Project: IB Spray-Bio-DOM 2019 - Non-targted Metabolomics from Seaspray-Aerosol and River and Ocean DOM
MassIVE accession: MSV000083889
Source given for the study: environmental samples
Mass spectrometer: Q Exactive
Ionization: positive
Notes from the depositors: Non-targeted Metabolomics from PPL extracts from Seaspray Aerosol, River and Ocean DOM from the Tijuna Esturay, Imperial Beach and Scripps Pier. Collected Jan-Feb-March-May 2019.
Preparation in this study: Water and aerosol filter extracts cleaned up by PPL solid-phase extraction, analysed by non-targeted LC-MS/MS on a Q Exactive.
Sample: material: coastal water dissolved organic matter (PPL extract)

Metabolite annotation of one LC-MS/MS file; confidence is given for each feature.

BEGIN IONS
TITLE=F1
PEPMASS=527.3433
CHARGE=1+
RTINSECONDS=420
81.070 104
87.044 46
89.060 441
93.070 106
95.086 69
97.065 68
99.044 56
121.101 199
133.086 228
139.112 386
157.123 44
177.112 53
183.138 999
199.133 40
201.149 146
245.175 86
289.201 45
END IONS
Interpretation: C25H51O11+; most likely C25H50O11 as [M+H]+. No structure assigned. Estimated probability 0.99.
Peaks:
81.070 C6H9+
87.044 C4H7O2+
89.060 C4H9O2+
93.070 C7H9+
95.086 C7H11+
97.065 C6H9O+
99.044 C5H7O2+
121.101 C9H13+
139.112 C9H15O+
157.123 C9H17O2+
183.138 C11H19O2+
199.133 C11H19O3+
201.149 C11H21O3+
245.175 C13H25O4+
289.201 C15H29O5+

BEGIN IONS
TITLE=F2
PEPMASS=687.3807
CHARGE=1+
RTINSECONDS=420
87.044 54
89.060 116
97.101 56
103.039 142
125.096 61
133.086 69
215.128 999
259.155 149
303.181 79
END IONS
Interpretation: The ion is C31H59O16+. This ion alone may not settle the call. Estimated probability 0.93.
Peaks:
87.044 C4H7O2+
89.060 C4H9O2+
97.101 C7H13+
103.039 C4H7O3+
125.096 C8H13O+
215.128 C11H19O4+
259.155 C13H23O5+
303.181 C15H27O6+

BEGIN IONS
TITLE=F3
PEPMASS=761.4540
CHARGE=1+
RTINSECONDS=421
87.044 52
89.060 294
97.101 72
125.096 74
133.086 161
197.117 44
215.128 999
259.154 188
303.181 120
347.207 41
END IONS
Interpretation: The ion is C35H69O17+. Estimated probability 0.94.
Peaks:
87.044 C4H7O2+
89.060 C4H9O2+
97.101 C7H13+
125.096 C8H13O+
197.117 C11H17O3+
215.128 C11H19O4+
259.154 C13H23O5+
303.181 C15H27O6+
347.207 C17H31O7+

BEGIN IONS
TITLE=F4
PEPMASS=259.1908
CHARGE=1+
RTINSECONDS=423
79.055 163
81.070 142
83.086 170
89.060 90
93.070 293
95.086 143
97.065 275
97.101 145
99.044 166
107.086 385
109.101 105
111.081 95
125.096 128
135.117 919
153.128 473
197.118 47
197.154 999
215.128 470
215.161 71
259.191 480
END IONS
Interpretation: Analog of gamma-Decalactone (CCCCCCC1CCC(=O)O1); mass difference +88.0524, +C4H8O2. That gives C14H26O4 ([M+H]+). The link is tentative.
Peaks:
79.055 C6H7+
81.070 C6H9+
83.086 C6H11+
93.070 C7H9+
95.086 C7H11+
97.065 C6H9O+
107.086 C8H11+
109.101 C8H13+
111.081 C7H11O+
125.096 C8H13O+
135.117 C10H15+
153.128 C10H17O+
197.118 C11H17O3+
197.154 C12H21O2+
259.191 C14H27O4+ precursor

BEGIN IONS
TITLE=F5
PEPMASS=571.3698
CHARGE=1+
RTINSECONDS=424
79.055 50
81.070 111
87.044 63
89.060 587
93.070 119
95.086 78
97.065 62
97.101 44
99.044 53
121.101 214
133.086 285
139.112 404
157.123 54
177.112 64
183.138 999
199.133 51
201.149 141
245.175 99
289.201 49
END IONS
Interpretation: The ion is C27H55O12+. Likely class: Fatty Acyls. Estimated probability 0.99.
Peaks:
79.055 C6H7+
81.070 C6H9+
87.044 C4H7O2+
89.060 C4H9O2+
93.070 C7H9+
95.086 C7H11+
97.065 C6H9O+
97.101 C7H13+
99.044 C5H7O2+
121.101 C9H13+
139.112 C9H15O+
157.123 C9H17O2+
183.138 C11H19O2+
199.133 C11H19O3+
201.149 C11H21O3+
245.175 C13H25O4+
289.201 C15H29O5+

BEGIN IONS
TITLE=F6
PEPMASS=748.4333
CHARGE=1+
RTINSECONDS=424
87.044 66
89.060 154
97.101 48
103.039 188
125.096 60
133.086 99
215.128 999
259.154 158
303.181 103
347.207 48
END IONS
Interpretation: C33H66NO17+; most likely C33H62O17 as [M+NH4]+. No structure assigned. Likely class: Carboxylic acids and derivatives. Estimated probability 0.93.
Peaks:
87.044 C4H7O2+
89.060 C4H9O2+
97.101 C7H13+
103.039 C4H7O3+
125.096 C8H13O+
215.128 C11H19O4+
259.154 C13H23O5+
303.181 C15H27O6+
347.207 C17H31O7+
Ranked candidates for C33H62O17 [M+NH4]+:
O=C(O)CCCCCCCC(=O)OCCOCCOCCOCCOCCOCCOCCOCCOCCOCCOCCOCC(=O)O (in silico) 21%
none of these 79%

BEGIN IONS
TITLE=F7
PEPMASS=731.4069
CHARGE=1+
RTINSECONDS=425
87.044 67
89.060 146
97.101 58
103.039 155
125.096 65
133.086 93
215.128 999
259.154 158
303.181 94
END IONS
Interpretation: The ion is C33H63O17+. This ion alone may not settle the call. Estimated probability 0.93.
Peaks:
87.044 C4H7O2+
89.060 C4H9O2+
97.101 C7H13+
103.039 C4H7O3+
125.096 C8H13O+
215.128 C11H19O4+
259.154 C13H23O5+
303.181 C15H27O6+

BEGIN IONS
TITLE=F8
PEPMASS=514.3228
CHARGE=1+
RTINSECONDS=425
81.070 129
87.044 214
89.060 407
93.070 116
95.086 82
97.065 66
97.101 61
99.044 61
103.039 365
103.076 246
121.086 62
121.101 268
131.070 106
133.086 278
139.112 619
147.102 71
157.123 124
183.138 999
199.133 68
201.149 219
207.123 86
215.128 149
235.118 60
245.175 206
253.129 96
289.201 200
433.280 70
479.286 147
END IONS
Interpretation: C23H48NO11+; most likely C23H44O11 as [M+NH4]+. No structure assigned. Estimated probability 0.98.
Peaks:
81.070 C6H9+
87.044 C4H7O2+
89.060 C4H9O2+
93.070 C7H9+
95.086 C7H11+
97.065 C6H9O+
97.101 C7H13+
99.044 C5H7O2+
103.039 C4H7O3+
103.076 C5H11O2+
121.086 C5H13O3+
121.101 C9H13+
131.070 C6H11O3+
139.112 C9H15O+
147.102 C7H15O3+
157.123 C9H17O2+
183.138 C11H19O2+
199.133 C11H19O3+
201.149 C11H21O3+
207.123 C9H19O5+
215.128 C11H19O4+
235.118 C10H19O6+
245.175 C13H25O4+
253.129 C10H21O7+
289.201 C15H29O5+
433.280 C22H41O8+
479.286 C23H43O10+

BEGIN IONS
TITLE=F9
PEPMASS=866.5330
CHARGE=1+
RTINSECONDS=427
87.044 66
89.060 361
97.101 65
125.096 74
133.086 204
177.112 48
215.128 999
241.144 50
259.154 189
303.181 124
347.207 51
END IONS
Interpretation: C39H80NO19+; most likely C39H76O19 as [M+NH4]+. No structure assigned. Estimated probability 0.96.
Peaks:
87.044 C4H7O2+
89.060 C4H9O2+
97.101 C7H13+
125.096 C8H13O+
215.128 C11H19O4+
241.144 C13H21O4+
259.154 C13H23O5+
303.181 C15H27O6+
347.207 C17H31O7+
Ranked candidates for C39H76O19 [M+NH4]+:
O=C(O)CCCCCCCC(=O)OCCOCCOCCOCCOCCOCCOCCOCCOCCOCCOCCOCCOCCOCCOCCO (in silico) 20%
none of these 80%

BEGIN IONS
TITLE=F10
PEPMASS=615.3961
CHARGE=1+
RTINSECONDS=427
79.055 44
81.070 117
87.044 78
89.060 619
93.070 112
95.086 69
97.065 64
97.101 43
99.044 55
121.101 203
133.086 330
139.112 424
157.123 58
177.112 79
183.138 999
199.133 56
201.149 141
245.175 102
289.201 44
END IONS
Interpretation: The ion is C29H59O13+. Estimated probability 0.98.
Peaks:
79.055 C6H7+
81.070 C6H9+
87.044 C4H7O2+
89.060 C4H9O2+
93.070 C7H9+
95.086 C7H11+
97.065 C6H9O+
97.101 C7H13+
99.044 C5H7O2+
121.101 C9H13+
139.112 C9H15O+
157.123 C9H17O2+
183.138 C11H19O2+
199.133 C11H19O3+
201.149 C11H21O3+
245.175 C13H25O4+
289.201 C15H29O5+

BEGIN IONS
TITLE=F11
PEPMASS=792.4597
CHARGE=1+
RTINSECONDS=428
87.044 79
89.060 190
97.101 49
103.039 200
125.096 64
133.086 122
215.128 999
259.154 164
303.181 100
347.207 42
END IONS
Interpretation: C35H70NO18+; most likely C35H66O18 as [M+NH4]+. No structure assigned. Likely class: Carboxylic acids and derivatives. Estimated probability 0.90.
Peaks:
87.044 C4H7O2+
89.060 C4H9O2+
97.101 C7H13+
103.039 C4H7O3+
125.096 C8H13O+
215.128 C11H19O4+
259.154 C13H23O5+
303.181 C15H27O6+
347.207 C17H31O7+
Ranked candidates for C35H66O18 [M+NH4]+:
O=C(O)CCCCCCCC(=O)OCCOCCOCCOCCOCCOCCOCCOCCOCCOCCOCCOCCOCC(=O)O (in silico) 15%
none of these 85%

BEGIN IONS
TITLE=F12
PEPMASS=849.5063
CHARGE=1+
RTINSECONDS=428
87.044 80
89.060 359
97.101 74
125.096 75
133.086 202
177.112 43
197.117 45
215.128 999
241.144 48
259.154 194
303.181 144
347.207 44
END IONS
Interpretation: The ion is C39H77O19+. This ion alone may not settle the call. Estimated probability 0.94.
Peaks:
87.044 C4H7O2+
89.060 C4H9O2+
97.101 C7H13+
125.096 C8H13O+
197.117 C11H17O3+
215.128 C11H19O4+
241.144 C13H21O4+
259.154 C13H23O5+
303.181 C15H27O6+
347.207 C17H31O7+

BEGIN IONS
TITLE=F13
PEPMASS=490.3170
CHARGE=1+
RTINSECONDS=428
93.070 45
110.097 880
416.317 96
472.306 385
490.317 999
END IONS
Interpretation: The ion is C28H44NO6+. Estimated probability 1.00.
Peaks:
93.070 C7H9+
110.097 C7H12N+
416.317 C26H42NO3+
472.306 C28H42NO5+
490.317 C28H44NO6+ precursor

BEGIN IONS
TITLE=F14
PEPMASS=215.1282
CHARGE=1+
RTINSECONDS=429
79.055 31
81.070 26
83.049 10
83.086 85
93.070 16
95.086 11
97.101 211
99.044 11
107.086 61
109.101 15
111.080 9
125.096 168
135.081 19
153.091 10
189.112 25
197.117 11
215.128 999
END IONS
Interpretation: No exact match. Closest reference: Azelaic acid, O=C(O)CCCCCCCC(=O)O ([M+H]+ 189.1121), shifted by +26.0157 (+C2H2). Formula C11H18O4, [M+H]+. Suggests C2H2 more (two carbons and a double bond). Treat the relationship as a lead only. Possibly an in-source product of F9.
Peaks:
79.055 C6H7+
81.070 C6H9+
83.049 C5H7O+
83.086 C6H11+
93.070 C7H9+
95.086 C7H11+
97.101 C7H13+
99.044 C5H7O2+
107.086 C8H11+
109.101 C8H13+
111.080 C7H11O+
125.096 C8H13O+
135.081 C9H11O+
153.091 C9H13O2+
189.112 C9H17O4+
197.117 C11H17O3+
215.128 C11H19O4+ precursor

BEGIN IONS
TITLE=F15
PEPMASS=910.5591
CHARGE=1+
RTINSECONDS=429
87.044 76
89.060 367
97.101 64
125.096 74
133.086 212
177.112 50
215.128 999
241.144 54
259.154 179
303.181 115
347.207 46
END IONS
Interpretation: C41H84NO20+; most likely C41H80O20 as [M+NH4]+. No structure assigned. Likely class: Hydroxy acids and derivatives. Estimated probability 0.95.
Peaks:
87.044 C4H7O2+
89.060 C4H9O2+
97.101 C7H13+
125.096 C8H13O+
215.128 C11H19O4+
241.144 C13H21O4+
259.154 C13H23O5+
303.181 C15H27O6+
347.207 C17H31O7+
Ranked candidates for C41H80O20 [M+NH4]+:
O=C(O)CCCCCCCC(=O)OCCOCCOCCOCCOCCOCCOCCOCCOCCOCCOCCOCCOCCOCCOCCOCCO (in silico) 20%
none of these 80%

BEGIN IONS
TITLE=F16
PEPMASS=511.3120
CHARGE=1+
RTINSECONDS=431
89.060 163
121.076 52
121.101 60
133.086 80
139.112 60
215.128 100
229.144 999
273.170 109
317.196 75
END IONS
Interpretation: C24H47O11+; most likely C24H46O11 as [M+H]+. No structure assigned. Estimated probability 0.92.
Peaks:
89.060 C4H9O2+
121.101 C9H13+
139.112 C9H15O+
215.128 C11H19O4+
229.144 C12H21O4+
273.170 C14H25O5+
317.196 C16H29O6+

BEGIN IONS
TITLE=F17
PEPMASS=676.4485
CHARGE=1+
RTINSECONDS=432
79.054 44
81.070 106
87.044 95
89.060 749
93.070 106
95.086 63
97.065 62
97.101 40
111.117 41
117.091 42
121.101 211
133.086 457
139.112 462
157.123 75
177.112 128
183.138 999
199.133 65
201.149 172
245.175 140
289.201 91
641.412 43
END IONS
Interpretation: C31H66NO14+; most likely C31H62O14 as [M+NH4]+. No structure assigned. Estimated probability 0.95.
Peaks:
79.054 C6H7+
81.070 C6H9+
87.044 C4H7O2+
89.060 C4H9O2+
93.070 C7H9+
95.086 C7H11+
97.065 C6H9O+
97.101 C7H13+
111.117 C8H15+
117.091 C6H13O2+
121.101 C9H13+
139.112 C9H15O+
157.123 C9H17O2+
183.138 C11H19O2+
199.133 C11H19O3+
201.149 C11H21O3+
245.175 C13H25O4+
289.201 C15H29O5+
641.412 C31H61O13+

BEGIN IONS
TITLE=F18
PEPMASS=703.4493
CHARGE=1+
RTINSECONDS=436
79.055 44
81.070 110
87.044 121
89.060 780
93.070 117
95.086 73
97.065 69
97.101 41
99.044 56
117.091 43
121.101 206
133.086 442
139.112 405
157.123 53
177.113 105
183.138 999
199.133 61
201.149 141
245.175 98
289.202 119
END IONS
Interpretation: The ion is C33H67O15+. This ion alone may not settle the call. Estimated probability 0.91.
Peaks:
79.055 C6H7+
81.070 C6H9+
87.044 C4H7O2+
89.060 C4H9O2+
93.070 C7H9+
95.086 C7H11+
97.065 C6H9O+
97.101 C7H13+
99.044 C5H7O2+
117.091 C6H13O2+
121.101 C9H13+
139.112 C9H15O+
157.123 C9H17O2+
183.138 C11H19O2+
199.133 C11H19O3+
201.149 C11H21O3+
245.175 C13H25O4+
289.202 C15H29O5+

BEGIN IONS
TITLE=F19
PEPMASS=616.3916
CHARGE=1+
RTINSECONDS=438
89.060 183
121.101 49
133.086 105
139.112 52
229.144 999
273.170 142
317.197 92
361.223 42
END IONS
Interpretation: C28H58NO13+; most likely C28H54O13 as [M+NH4]+. No structure assigned. Estimated probability 0.98.
Peaks:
89.060 C4H9O2+
121.101 C9H13+
139.112 C9H15O+
229.144 C12H21O4+
273.170 C14H25O5+
317.197 C16H29O6+
Ranked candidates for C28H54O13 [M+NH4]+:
O=C(CCCCCCCCC(=O)OCCOCCOCCOCCOCCO)OCCOCCOCCOCCO (in silico) 9%
O=C(O)CCCCCCCCC(=O)OCCOCCOCCOCCOCCOCCOCCOCCOCCO (in silico) 7%
none of these 84%

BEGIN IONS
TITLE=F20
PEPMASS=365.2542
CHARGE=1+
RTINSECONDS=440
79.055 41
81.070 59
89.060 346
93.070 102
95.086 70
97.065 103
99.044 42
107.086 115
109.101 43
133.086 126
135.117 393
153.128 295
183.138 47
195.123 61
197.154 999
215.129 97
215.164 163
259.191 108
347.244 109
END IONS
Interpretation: C18H37O7+; most likely C18H36O7 as [M+H]+. No structure assigned. Likely class: Fatty Acyls. Estimated probability 0.98.
Peaks:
79.055 C6H7+
81.070 C6H9+
89.060 C4H9O2+
93.070 C7H9+
95.086 C7H11+
97.065 C6H9O+
99.044 C5H7O2+
107.086 C8H11+
109.101 C8H13+
135.117 C10H15+
153.128 C10H17O+
183.138 C11H19O2+
195.123 C8H19O5+
197.154 C12H21O2+
215.164 C12H23O3+
259.191 C14H27O4+
347.244 C18H35O6+
Ranked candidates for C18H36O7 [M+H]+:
O=C(CCCCCCCCCO)OCCOCCOCCOCCO 32%
none of these 68%

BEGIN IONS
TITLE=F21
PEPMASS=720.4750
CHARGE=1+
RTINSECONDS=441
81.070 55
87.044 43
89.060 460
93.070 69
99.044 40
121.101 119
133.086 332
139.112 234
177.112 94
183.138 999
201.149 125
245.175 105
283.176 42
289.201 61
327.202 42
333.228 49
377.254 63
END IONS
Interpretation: C33H70NO15+; most likely C33H66O15 as [M+NH4]+. No structure assigned. Estimated probability 0.94.
Peaks:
81.070 C6H9+
87.044 C4H7O2+
89.060 C4H9O2+
93.070 C7H9+
99.044 C5H7O2+
121.101 C9H13+
139.112 C9H15O+
183.138 C11H19O2+
201.149 C11H21O3+
245.175 C13H25O4+
283.176 C12H27O7+
289.201 C15H29O5+
327.202 C14H31O8+
333.228 C17H33O6+
377.254 C19H37O7+

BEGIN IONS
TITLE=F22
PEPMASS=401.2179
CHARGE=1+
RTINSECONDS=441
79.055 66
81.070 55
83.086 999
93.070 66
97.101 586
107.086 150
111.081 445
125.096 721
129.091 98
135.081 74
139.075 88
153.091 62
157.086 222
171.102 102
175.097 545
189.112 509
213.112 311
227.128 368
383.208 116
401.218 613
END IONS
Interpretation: Tentative composition C20H33O8+. Estimated probability 0.70.
Peaks:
79.055 C6H7+
81.070 C6H9+
83.086 C6H11+
93.070 C7H9+
97.101 C7H13+
107.086 C8H11+
111.081 C7H11O+
125.096 C8H13O+
129.091 C7H13O2+
135.081 C9H11O+
139.075 C8H11O2+
153.091 C9H13O2+
157.086 C8H13O3+
171.102 C9H15O3+
175.097 C8H15O4+
189.112 C9H17O4+
213.112 C11H17O4+
227.128 C12H19O4+
383.208 C20H31O7+
401.218 C20H33O8+ precursor
